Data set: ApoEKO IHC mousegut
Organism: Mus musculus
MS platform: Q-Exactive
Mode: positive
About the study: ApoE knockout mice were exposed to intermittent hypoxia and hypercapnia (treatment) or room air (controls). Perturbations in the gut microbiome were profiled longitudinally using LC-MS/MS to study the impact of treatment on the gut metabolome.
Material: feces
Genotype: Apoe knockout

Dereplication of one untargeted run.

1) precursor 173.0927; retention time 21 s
60.056 9 / 70.065 14 (C4H8N+) / 72.081 10 (C4H10N+) / 86.096 100 (C5H12N+ (loss of C2HNO3)) / 87.100 6 / 116.071 12 (C5H10NO2+ (loss of C2H3NO))
118.086 5 (C5H12NO2+ (loss of C2HNO)) / 129.103 6 (C6H13N2O+ (loss of CO2)) / 130.098 3 / 132.102 22
-> The ion is C7H13N2O3+. (p = 0.97)

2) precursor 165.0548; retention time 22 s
74.024 4 / 84.960 92 / 91.054 5 (C7H7+ (loss of C2H2O3)) / 95.049 27 (C6H7O+ (loss of C3H2O2)) / 102.970 9 / 119.050 35 (C8H7O+ (loss of CH2O2))
123.044 100 (C7H7O2+ (loss of C2H2O)) / 124.048 7 / 125.987 4 / 147.044 18 (C9H7O2+ (loss of H2O))
-> The ion is C9H9O3+. (p = 1.00)

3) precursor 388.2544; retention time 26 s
70.065 23 (C4H8N+) / 72.081 41 (C4H10N+) / 84.081 36 (C5H10N+) / 86.097 100 (C5H12N+) / 129.103 42 (C6H13N2O+) / 130.087 26 (C6H12NO2+)
147.077 25 (C5H11N2O3+) / 147.113 40 (C6H15N2O2+) / 215.139 19 (C10H19N2O3+) / 388.255 19 (C17H34N5O5+ precursor)
-> Tentative composition C17H34N5O5+. (p = 0.70)

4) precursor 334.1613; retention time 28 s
72.081 59 (C4H10N+) / 74.060 46 (C3H8NO+) / 86.097 84 (C5H12N+) / 118.087 41 (C5H12NO2+) / 171.077 52 (C7H11N2O3+) / 173.129 69 (C8H17N2O2+)
187.145 100 (C9H19N2O2+) / 189.088 90 (C7H13N2O4+) / 201.124 49 (C9H17N2O3+) / 217.082 75 (C8H13N2O5+)
-> C13H24N3O7+; most likely C13H23N3O7 as [M+H]+. No structure assigned. (p = 0.99)

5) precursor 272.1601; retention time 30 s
70.065 100 (C4H8N+) / 72.081 19 (C4H10N+) / 84.081 10 (C5H10N+) / 86.097 25 (C5H12N+) / 116.071 11 (C5H10NO2+) / 127.087 94 (C6H11N2O+)
129.103 7 (C6H13N2O+) / 155.082 54 (C7H11N2O2+) / 175.119 9 / 215.139 21 (C10H19N2O3+ (loss of C2H3NO))
-> The ion is C12H22N3O4+. (p = 1.00)

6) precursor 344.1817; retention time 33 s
70.065 66 (C4H8N+) / 72.081 100 (C4H10N+) / 86.097 68 (C5H12N+) / 116.071 65 (C5H10NO2+) / 118.087 27 (C5H12NO2+) / 181.098 26 (C9H13N2O2+)
185.165 43 (C10H21N2O+) / 201.124 27 (C9H17N2O3+) / 209.093 21 (C10H13N2O3+) / 229.118 18 (C10H17N2O4+)
-> C15H26N3O6+; most likely C15H25N3O6 as [M+H]+. No structure assigned. (p = 1.00).
Ranked candidates for C15H25N3O6 [M+H]+: Glu-Val-Pro, CC(C)C(NC(=O)C(N)CCC(=O)O)C(=O)N1CCCC1C(=O)O (30%) | not listed (70%)

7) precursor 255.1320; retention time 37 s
70.065 20 (C4H8N+) / 72.081 23 (C4H10N+) / 84.081 19 (C5H10N+) / 86.097 25 (C5H12N+) / 110.072 27 / 120.081 16 (C8H10N+)
138.055 13 (C7H8NO2+) / 142.048 56 (C4H9NNaO3+) / 211.106 30 (C8H16N2NaO3+ (loss of C2H4O)) / 255.132 100 (C10H20N2NaO4+ precursor)
-> C10H20N2NaO4+; most likely C10H20N2O4 as [M+Na]+. No structure assigned. Likely class: Carboxylic acids and derivatives. (p = 0.95).
Ranked candidates for C10H20N2O4 [M+Na]+: Thr-Ile, CCC(C)C(NC(=O)C(N)C(C)O)C(=O)O (19%) | Threonylleucine, CC(C)CC(NC(=O)C(N)C(C)O)C(=O)O (10%) | Ile-Thr, CCC(C)C(N)C(=O)NC(C(=O)O)C(C)O (4%) | not listed (67%)

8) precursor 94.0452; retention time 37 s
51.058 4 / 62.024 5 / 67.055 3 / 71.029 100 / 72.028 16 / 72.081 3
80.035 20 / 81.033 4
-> No annotation.

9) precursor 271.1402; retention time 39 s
70.065 64 (C4H8N+) / 72.081 30 (C4H10N+) / 86.097 48 (C5H12N+) / 116.071 100 (C5H10NO2+) / 128.082 33 (C5H10N3O+) / 129.103 44 (C6H13N2O+)
156.077 32 (C6H10N3O2+) / 211.108 37 (C10H15N2O3+ (loss of CH4N2O)) / 212.092 20 (C10H14NO4+ (loss of CH5N3)) / 271.140 52 (C11H19N4O4+ precursor)
-> C11H19N4O4+; most likely C11H18N4O4 as [M+H]+. No structure assigned. (p = 0.98).
Ranked candidates for C11H18N4O4 [M+H]+: N=C(N)NCCCC(=O)C(=O)N1CCCC1C(=O)O (in silico) (21%) | not listed (79%)

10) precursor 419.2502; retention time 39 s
70.065 14 (C4H8N+) / 72.081 81 (C4H10N+) / 74.060 19 (C3H8NO+) / 86.097 100 (C5H12N+) / 101.071 11 (C4H9N2O+) / 120.066 10 (C4H10NO3+)
173.129 83 (C8H17N2O2+) / 201.124 57 (C9H17N2O3+) / 215.139 9 (C10H19N2O3+) / 219.134 36 (C9H19N2O4+)
-> C18H35N4O7+; most likely C18H34N4O7 as [M+H]+. No structure assigned. (p = 0.93)

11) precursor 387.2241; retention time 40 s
70.065 100 (C4H8N+) / 72.081 46 (C4H10N+) / 84.081 12 (C5H10N+) / 86.097 68 (C5H12N+) / 129.103 15 (C6H13N2O+) / 143.118 13 (C7H15N2O+)
173.093 12 (C7H13N2O3+) / 187.108 40 (C8H15N2O3+) / 215.139 84 (C10H19N2O3+) / 217.118 12 (C9H17N2O4+)
-> C17H31N4O6+; most likely C17H30N4O6 as [M+H]+. No structure assigned. (p = 0.93)

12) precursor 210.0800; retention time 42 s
57.070 21 (C4H9+) / 72.081 3 / 85.065 17 (C5H9O+) / 86.097 4 / 108.012 4 (C2H6NO2S+) / 120.081 6
126.022 100 (C2H8NO3S+ (loss of C5H8O)) / 149.060 3 / 167.071 8 / 193.134 4
-> C7H16NO4S+; most likely C7H15NO4S as [M+H]+. No structure assigned. Likely class: Fatty Acyls. (p = 0.98).
Ranked candidates for C7H15NO4S [M+H]+: Tau-C5:0, CCCCC(=O)NCCS(=O)(=O)O (in silico) (8%) | CC(C)CC(=O)NCCS(=O)(=O)O (in silico) (4%) | not listed (88%)

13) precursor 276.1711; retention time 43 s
60.045 26 (C2H6NO+) / 84.081 32 (C5H10N+) / 86.097 76 (C5H12N+) / 117.066 25 (C4H9N2O2+) / 120.081 28 (C8H10N+) / 132.102 43 (C6H14NO2+)
143.118 24 (C7H15N2O+) / 175.087 26 (C10H11N2O+) / 259.144 100 (C15H19N2O2+ (loss of NH3)) / 276.171 60 (C15H22N3O2+ precursor)
-> The ion is C15H22N3O2+. Likely class: Carboxylic acids and derivatives. (p = 0.98).
Ranked candidates for C15H21N3O2 [M+H]+: 3-(4-aminobutyl)-6-benzylpiperazine-2,5-dione, NCCCCC1NC(=O)C(Cc2ccccc2)NC1=O (11%) | not listed (89%)

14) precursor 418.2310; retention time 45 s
70.065 28 (C4H8N+) / 72.081 34 (C4H10N+) / 74.060 18 (C3H8NO+) / 86.097 100 (C5H12N+) / 173.129 16 (C8H17N2O2+) / 187.072 23 (C7H11N2O4+)
187.145 46 (C9H19N2O2+) / 201.124 16 (C9H17N2O3+) / 204.098 28 (C7H14N3O4+) / 215.139 21 (C10H19N2O3+)
-> C17H32N5O7+; most likely C17H31N5O7 as [M+H]+. No structure assigned. Likely class: Polypeptides. (p = 0.98).
Ranked candidates for C17H31N5O7 [M+H]+: CC(C)CC(NC(=O)C(N)C(C)O)C(=O)NC(CC(N)=O)C(=O)NC(C)C(=O)O (in silico) (10%) | CCC(C)C(NC(=O)C(N)C(C)O)C(=O)NC(CC(N)=O)C(=O)NC(C)C(=O)O (in silico) (4%) | not listed (86%)

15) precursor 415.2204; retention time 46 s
70.066 100 (C4H8N+) / 72.081 28 (C4H10N+) / 84.081 8 (C5H10N+) / 86.097 39 (C5H12N+) / 129.103 15 (C6H13N2O+) / 130.087 7 (C6H12NO2+)
147.113 12 (C6H15N2O2+) / 187.108 71 (C8H15N2O3+) / 215.139 42 (C10H19N2O3+) / 217.119 23 (C9H17N2O4+)
-> C18H31N4O7+; most likely C18H30N4O7 as [M+H]+. No structure assigned. (p = 0.94)

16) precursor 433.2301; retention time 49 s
70.065 24 (C4H8N+) / 72.081 58 (C4H10N+) / 74.060 13 (C3H8NO+) / 86.097 100 (C5H12N+) / 157.134 22 (C8H17N2O+) / 173.093 13 (C7H13N2O3+)
187.108 13 (C8H15N2O3+) / 201.124 13 (C9H17N2O3+) / 203.103 16 (C8H15N2O4+) / 231.098 15 (C9H15N2O5+)
-> C18H33N4O8+; most likely C18H32N4O8 as [M+H]+. No structure assigned. (p = 0.97)

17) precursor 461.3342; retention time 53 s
55.055 3 / 70.065 4 / 72.081 100 (C4H10N+) / 73.084 4 / 86.097 29 (C5H12N+) / 132.102 11 (C6H14NO2+)
185.165 7 (C10H21N2O+) / 231.098 2 / 231.171 53 (C11H23N2O3+) / 232.174 7
-> The ion is C22H45N4O6+. Likely class: Carboxylic acids and derivatives. (p = 0.98)

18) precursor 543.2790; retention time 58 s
70.065 97 (C4H8N+) / 86.097 32 (C5H12N+) / 167.082 9 (C8H11N2O2+) / 187.072 17 (C7H11N2O4+) / 204.098 24 (C7H14N3O4+) / 212.103 40 (C9H14N3O3+)
215.139 13 (C10H19N2O3+) / 284.124 17 (C12H18N3O5+) / 301.151 100 / 302.154 16
-> C23H39N6O9+; most likely C23H38N6O9 as [M+H]+. No structure assigned. (p = 0.91)

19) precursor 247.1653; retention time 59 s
70.065 12 (C4H8N+) / 72.081 12 (C4H10N+) / 74.060 8 / 84.081 9 (C5H10N+) / 86.097 100 (C5H12N+) / 104.053 8
110.072 10 / 116.071 24 (C5H10NO2+) / 134.082 47 (C5H12NO3+) / 230.104 9
-> Level 3: related to the [M+H]+ ion of Leu-Glu, CC(C)CC(N)C(=O)NC(CCC(=O)O)C(=O)O, with +H2 -O (-13.9793 Da). That gives C11H22N2O4 ([M+H]+). Treat the relationship as a lead only.

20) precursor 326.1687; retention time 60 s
70.065 52 (C4H8N+) / 72.081 19 (C4H10N+) / 84.081 12 (C5H10N+) / 86.097 39 (C5H12N+) / 110.072 23 (C5H8N3+) / 116.071 13 (C5H10NO2+)
169.059 15 (C5H10N2NaO3+) / 213.085 86 (C7H14N2NaO4+) / 213.124 42 (C10H17N2O3+) / 326.169 100 (C13H25N3NaO5+ precursor)
-> C13H25N3NaO5+; most likely C13H25N3O5 as [M+Na]+. No structure assigned. (p = 0.94)
